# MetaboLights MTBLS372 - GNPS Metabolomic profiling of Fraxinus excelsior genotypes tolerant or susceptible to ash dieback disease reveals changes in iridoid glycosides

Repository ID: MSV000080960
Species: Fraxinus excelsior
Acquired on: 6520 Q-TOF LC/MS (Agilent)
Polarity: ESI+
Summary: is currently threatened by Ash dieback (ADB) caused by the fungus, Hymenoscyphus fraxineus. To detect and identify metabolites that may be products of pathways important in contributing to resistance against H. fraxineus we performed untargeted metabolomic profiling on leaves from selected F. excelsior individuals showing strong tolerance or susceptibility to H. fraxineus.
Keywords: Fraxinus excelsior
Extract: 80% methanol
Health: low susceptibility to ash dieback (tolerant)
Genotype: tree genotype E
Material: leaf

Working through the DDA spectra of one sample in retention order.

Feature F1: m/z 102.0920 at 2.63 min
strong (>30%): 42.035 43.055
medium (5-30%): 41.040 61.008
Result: Composition C5H12NO+; not identified further. Another ion of the same compound would help confirm this. Confidence 0.95.
Peaks:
41.040 C3H5+ (C2H7NO lost)
43.055 C3H7+ (C2H5NO lost)

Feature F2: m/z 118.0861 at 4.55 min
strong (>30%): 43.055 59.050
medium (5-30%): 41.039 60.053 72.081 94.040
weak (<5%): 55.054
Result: Composition C5H12NO2+; not identified further. Class: Carboxylic acids and derivatives. Confidence 1.00.
Peaks:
41.039 C3H5+ (C2H7NO2 lost)
43.055 C3H7+ (C2H5NO2 lost)
55.054 C4H7+ (CH5NO2 lost)
59.050 C3H7O+ (C2H5NO lost)
72.081 C4H10N+ (CH2O2 lost)

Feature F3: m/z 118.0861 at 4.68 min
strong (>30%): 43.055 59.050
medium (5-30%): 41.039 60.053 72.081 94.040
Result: Composition C5H12NO2+; not identified further. Confidence 1.00.
Peaks:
41.039 C3H5+ (C2H7NO2 lost)
43.055 C3H7+ (C2H5NO2 lost)
59.050 C3H7O+ (C2H5NO lost)
72.081 C4H10N+ (CH2O2 lost)

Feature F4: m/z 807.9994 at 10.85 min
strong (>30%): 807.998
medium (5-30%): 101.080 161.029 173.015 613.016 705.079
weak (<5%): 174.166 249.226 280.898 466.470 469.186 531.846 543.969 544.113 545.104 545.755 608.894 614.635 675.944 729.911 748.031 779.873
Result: Unassigned.

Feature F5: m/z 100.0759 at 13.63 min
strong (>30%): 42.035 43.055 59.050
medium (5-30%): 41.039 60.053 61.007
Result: Composition C5H10NO+; not identified further. Confidence 0.95.
Peaks:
41.039 C3H5+ (C2H5NO lost)
42.035 C2H4N+ (C3H6O lost)
43.055 C3H7+ (C2H3NO lost)
59.050 C3H7O+ (C2H3N lost)

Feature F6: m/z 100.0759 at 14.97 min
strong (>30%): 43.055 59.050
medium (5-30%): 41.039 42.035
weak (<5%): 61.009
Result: Composition C5H10NO+; not identified further. Confidence 0.95.
Peaks:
41.039 C3H5+ (C2H5NO lost)
42.035 C2H4N+ (C3H6O lost)
43.055 C3H7+ (C2H3NO lost)
59.050 C3H7O+ (C2H3N lost)

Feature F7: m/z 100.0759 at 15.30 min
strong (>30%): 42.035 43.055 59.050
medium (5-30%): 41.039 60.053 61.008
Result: Composition C5H10NO+; not identified further. Confidence 0.95.
Peaks:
41.039 C3H5+ (C2H5NO lost)
42.035 C2H4N+ (C3H6O lost)
43.055 C3H7+ (C2H3NO lost)
59.050 C3H7O+ (C2H3N lost)

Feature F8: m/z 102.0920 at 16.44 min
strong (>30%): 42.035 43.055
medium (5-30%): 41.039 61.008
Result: Composition C5H12NO+; not identified further. Another ion of the same compound would help confirm this. Confidence 0.91.
Peaks:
41.039 C3H5+ (C2H7NO lost)
43.055 C3H7+ (C2H5NO lost)

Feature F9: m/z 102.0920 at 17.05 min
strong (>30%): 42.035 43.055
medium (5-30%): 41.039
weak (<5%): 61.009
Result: Composition C5H12NO+; not identified further. Another ion of the same compound would help confirm this. Confidence 0.91.
Peaks:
41.039 C3H5+ (C2H7NO lost)
43.055 C3H7+ (C2H5NO lost)

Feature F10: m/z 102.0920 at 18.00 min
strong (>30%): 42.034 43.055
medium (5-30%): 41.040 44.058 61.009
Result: Composition C5H12NO+; not identified further. Another ion of the same compound would help confirm this. Confidence 0.91.
Peaks:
42.034 C2H4N+ (C3H8O lost)
43.055 C3H7+ (C2H5NO lost)
